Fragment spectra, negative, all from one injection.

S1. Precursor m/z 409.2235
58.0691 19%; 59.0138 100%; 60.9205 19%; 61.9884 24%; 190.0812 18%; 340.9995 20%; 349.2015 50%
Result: Composition C22H33O7-; not identified further. Estimated probability 0.97. Energy setting: 27.5.
Assigned peaks: 349.2015 C20H29O5- (loss of C2H4O2) | 59.0138 C2H3O2-

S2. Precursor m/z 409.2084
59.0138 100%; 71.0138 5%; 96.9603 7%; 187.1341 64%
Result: Composition C18H33O10-; not identified further. Estimated probability 0.93. Energy setting: 27.5.
Assigned peaks: 187.1341 C10H19O3- | 71.0138 C3H3O2- | 59.0138 C2H3O2-

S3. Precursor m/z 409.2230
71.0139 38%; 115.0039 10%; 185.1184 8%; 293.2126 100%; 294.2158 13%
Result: Likely formula C22H34O7 ([M-H]-, ion C22H33O7-). Estimated probability 0.98. Energy setting: 27.5.
Assigned peaks: 293.2126 C18H29O3- (loss of C4H4O4) | 185.1184 C10H17O3- | 115.0039 C4H3O4- | 71.0139 C3H3O2-

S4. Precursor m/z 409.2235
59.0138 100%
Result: Likely formula C22H34O7 ([M-H]-, ion C22H33O7-). Estimated probability 0.95. Energy setting: 27.5.
Assigned peaks: 59.0138 C2H3O2-
Chance of each structure for C22H34O7 [M-H]-: Forskolin, C=CC1(C)CC(=O)C2(O)C(C)(O1)C(OC(C)=O)C(O)C1C(C)(C)CCC(O)C12C: 0.10 | Isoforskolin, C=CC1(C)CC(=O)C2(O)C(C)(O1)C(O)C(OC(C)=O)C1C(C)(C)CCC(O)C12C: 0.04 | none of these: 0.86

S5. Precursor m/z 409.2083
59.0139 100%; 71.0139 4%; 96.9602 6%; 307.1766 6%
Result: Tentative composition C18H33O10-. Estimated probability 0.57. Energy setting: 27.5.
Assigned peaks: 307.1766 C14H27O7- (loss of C4H6O3) | 71.0139 C3H3O2- | 59.0139 C2H3O2-

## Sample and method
Source given for the study: Leonurus japonicus
Mass spectrometer: Q Exactive
Title: Reference metabolome of Leonurus japonicus, several tissues, redundant spectra removed
